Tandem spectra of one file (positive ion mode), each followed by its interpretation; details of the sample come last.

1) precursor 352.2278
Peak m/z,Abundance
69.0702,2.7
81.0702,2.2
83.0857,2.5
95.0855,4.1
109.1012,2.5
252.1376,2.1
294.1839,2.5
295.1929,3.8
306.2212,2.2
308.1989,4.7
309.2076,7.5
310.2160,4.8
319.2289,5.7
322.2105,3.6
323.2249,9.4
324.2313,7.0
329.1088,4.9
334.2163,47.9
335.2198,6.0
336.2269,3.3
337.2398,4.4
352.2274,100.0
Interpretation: Ion C23H30NO2+, likely [M+H]+ of C23H29NO2; structure open. RT = 197 s

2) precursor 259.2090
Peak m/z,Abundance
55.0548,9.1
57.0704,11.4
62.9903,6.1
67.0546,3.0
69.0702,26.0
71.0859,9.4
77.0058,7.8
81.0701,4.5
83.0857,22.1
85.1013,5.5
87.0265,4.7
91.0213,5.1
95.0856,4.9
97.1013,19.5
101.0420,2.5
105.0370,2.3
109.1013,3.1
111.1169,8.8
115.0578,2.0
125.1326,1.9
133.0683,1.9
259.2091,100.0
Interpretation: Ion formula probably C15H31OS+. RT = 275 s

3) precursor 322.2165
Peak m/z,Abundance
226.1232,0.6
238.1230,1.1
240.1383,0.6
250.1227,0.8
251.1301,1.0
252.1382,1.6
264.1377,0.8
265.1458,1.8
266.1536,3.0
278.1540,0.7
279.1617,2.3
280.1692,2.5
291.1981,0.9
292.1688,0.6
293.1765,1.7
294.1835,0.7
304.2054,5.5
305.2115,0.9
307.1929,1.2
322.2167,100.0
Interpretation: The ion is C22H28NO+. RT = 203 s

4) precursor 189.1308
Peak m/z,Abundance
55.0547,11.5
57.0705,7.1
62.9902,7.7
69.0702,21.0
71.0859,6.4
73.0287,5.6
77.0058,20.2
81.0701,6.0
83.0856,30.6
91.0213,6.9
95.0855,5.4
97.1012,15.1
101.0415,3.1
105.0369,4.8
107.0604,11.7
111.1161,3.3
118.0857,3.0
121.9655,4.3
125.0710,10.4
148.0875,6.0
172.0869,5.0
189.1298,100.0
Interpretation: Ion C10H21OS+, likely [M+H]+ of C10H20OS; structure open. RT = 341 s

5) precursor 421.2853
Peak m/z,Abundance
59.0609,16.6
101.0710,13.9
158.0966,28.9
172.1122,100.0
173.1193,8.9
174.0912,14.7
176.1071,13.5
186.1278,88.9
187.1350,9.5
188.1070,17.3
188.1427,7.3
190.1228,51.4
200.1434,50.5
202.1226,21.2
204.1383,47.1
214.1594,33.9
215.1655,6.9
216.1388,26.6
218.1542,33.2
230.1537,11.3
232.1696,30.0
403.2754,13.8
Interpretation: Ion formula probably C27H37N2O2+. RT = 315 s

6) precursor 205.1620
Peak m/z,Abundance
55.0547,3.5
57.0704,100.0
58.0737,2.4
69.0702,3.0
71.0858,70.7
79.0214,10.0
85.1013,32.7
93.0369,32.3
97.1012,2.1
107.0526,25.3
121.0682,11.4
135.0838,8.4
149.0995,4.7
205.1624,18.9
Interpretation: Ion C11H25OS+, likely [M+H]+ of C11H24OS; structure open. RT = 216 s

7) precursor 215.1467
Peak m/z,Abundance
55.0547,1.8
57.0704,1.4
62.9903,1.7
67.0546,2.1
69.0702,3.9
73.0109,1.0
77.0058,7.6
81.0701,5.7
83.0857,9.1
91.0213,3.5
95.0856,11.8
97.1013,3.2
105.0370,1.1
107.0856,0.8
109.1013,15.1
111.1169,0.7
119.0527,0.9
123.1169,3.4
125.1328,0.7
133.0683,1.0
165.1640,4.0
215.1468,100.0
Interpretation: Ion C12H23OS+, likely [M+H]+ of C12H22OS; structure open. RT = 196 s

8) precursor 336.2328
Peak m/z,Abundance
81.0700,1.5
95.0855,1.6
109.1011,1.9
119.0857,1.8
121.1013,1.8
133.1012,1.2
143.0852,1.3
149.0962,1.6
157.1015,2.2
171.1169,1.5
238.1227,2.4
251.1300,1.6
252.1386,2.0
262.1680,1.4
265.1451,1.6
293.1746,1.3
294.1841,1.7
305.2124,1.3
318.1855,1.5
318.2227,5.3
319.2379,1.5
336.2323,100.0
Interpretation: Ion formula probably C23H30NO+. RT = 221 s

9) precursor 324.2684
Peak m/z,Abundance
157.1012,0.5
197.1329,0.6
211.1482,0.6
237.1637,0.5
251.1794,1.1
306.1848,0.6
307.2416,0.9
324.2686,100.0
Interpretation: Ion formula probably C23H34N+. RT = 227 s

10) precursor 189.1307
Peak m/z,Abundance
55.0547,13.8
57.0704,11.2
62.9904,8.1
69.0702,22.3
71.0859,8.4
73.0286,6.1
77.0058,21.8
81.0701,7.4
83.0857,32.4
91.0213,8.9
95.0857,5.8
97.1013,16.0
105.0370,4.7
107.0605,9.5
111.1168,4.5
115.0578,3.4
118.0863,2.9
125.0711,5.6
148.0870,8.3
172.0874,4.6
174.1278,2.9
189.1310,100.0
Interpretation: Ion C10H21OS+, likely [M+H]+ of C10H20OS; structure open. RT = 330 s

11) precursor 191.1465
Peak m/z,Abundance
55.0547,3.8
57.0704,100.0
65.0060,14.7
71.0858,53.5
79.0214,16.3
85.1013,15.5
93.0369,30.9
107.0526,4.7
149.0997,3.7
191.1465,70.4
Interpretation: Ion C10H23OS+, likely [M+H]+ of C10H22OS; structure open. RT = 206 s

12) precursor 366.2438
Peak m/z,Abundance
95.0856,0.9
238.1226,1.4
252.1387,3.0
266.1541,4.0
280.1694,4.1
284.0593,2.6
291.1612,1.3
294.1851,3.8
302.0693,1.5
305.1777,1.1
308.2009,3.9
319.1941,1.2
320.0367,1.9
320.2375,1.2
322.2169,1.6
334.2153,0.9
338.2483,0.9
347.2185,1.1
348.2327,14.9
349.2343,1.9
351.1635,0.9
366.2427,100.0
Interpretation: Ion formula probably C24H32NO2+. RT = 197 s

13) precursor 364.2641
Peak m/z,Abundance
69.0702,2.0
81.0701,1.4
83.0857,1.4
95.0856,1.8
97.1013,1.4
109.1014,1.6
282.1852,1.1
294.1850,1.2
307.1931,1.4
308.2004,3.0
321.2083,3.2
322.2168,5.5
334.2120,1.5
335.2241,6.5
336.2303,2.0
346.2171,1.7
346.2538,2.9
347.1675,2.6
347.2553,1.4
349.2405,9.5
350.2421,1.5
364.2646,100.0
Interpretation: The ion is C25H34NO+. RT = 210 s

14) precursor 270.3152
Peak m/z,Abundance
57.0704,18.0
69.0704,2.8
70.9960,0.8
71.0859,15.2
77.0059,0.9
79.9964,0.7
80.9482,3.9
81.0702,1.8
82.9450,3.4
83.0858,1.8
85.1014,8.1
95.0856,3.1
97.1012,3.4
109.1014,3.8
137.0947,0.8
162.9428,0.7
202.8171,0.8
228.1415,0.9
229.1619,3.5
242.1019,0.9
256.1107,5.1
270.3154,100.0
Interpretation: The ion is C18H40N+. Class: Organonitrogen compounds. RT = 308 s

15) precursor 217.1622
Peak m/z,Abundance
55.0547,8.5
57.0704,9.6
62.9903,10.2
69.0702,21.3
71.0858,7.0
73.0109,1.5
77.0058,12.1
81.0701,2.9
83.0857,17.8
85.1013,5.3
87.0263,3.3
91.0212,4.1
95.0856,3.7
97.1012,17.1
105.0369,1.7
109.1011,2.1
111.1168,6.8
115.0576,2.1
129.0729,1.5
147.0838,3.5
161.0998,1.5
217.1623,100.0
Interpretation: Ion C12H25OS+, likely [M+H]+ of C12H24OS; structure open. RT = 227 s.
Chance of each structure for C12H24OS [M+H]+: CCCCCCCCCCCC=S=O (in silico) (0.10); none of these (0.90)

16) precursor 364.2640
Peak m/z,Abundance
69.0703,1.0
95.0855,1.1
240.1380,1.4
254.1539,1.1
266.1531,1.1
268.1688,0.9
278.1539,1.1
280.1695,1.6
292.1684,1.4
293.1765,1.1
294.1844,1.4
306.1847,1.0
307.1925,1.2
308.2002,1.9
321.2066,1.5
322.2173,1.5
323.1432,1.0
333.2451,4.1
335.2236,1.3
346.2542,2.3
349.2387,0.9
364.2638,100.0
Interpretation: The ion is C25H34NO+. RT = 236 s

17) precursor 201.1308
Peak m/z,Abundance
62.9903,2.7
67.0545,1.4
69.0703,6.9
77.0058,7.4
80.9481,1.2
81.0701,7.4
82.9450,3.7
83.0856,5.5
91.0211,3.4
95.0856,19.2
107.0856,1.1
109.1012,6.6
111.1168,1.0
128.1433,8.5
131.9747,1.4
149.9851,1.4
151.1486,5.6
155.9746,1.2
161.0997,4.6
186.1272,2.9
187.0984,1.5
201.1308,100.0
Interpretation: The ion is C11H21OS+. RT = 332 s

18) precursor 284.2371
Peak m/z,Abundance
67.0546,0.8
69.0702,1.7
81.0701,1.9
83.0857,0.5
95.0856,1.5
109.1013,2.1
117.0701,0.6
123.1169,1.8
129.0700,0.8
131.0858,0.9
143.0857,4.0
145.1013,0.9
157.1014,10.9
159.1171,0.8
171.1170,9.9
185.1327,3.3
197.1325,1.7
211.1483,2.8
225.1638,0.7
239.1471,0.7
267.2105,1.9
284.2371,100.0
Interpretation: The ion is C20H30N+. RT = 196 s

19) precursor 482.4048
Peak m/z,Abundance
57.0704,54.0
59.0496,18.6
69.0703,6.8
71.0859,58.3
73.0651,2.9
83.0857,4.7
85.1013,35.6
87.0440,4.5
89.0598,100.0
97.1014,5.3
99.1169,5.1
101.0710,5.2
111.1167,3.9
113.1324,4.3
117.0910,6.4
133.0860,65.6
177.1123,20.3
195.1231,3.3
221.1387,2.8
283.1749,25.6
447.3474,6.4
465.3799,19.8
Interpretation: Ion C25H56NO7+, likely [M+NH4]+ of C25H52O7; structure open. Class: Organooxygen compounds. RT = 290 s.
Chance of each structure for C25H52O7 [M+NH4]+: CCCCCCCCCCCCCOCCOCCOCCOCCOCCOCCO (0.30); CC(C)CCCCCCCCCCOCCOCCOCCOCCOCCOCCO (0.11); none of these (0.59)

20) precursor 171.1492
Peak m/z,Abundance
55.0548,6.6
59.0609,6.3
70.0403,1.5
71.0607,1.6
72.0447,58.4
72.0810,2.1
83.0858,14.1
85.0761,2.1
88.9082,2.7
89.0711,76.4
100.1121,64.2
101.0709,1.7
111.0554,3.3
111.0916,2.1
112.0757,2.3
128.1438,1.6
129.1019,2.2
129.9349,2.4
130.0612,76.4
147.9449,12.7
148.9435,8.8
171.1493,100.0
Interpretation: Ion C9H19N2O+, likely [M+H]+ of C9H18N2O; structure open. RT = 335 s

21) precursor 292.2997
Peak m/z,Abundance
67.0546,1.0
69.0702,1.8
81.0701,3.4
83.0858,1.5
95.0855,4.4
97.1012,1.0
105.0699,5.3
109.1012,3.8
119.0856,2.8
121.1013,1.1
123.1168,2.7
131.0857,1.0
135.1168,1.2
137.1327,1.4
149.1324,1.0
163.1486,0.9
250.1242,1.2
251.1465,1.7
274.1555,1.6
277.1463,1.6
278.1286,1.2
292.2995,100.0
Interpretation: The ion is C20H38N+. RT = 233 s

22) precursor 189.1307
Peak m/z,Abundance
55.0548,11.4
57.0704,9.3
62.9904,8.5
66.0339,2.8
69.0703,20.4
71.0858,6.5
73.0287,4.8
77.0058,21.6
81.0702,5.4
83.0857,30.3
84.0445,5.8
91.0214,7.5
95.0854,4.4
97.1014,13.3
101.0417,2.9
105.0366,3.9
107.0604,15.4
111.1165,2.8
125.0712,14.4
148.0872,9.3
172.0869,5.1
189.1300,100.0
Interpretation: Ion C10H21OS+, likely [M+H]+ of C10H20OS; structure open. RT = 352 s

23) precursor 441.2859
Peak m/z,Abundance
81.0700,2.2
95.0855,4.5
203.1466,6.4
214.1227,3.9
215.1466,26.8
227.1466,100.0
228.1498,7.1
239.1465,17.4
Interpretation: Unassigned. RT = 204 s

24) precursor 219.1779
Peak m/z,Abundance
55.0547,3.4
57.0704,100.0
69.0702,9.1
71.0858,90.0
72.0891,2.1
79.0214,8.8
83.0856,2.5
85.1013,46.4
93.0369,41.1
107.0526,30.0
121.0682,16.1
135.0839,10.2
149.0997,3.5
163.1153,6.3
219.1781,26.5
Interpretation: Ion C12H27OS+, likely [M+H]+ of C12H26OS; structure open. RT = 235 s

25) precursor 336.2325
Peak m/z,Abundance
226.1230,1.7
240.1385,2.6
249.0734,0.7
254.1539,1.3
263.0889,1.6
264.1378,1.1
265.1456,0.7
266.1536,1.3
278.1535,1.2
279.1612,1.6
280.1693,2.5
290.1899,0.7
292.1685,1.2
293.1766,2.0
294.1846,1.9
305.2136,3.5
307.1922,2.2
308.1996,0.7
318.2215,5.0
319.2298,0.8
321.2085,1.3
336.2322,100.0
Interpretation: The ion is C23H30NO+. RT = 210 s

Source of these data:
Source given for the study: environmental samples
Instrument: Q Exactive
Preparation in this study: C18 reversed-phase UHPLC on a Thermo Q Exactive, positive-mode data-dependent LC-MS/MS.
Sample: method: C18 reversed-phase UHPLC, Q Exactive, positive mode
Title: EMP 500 Metabolomics
Tags: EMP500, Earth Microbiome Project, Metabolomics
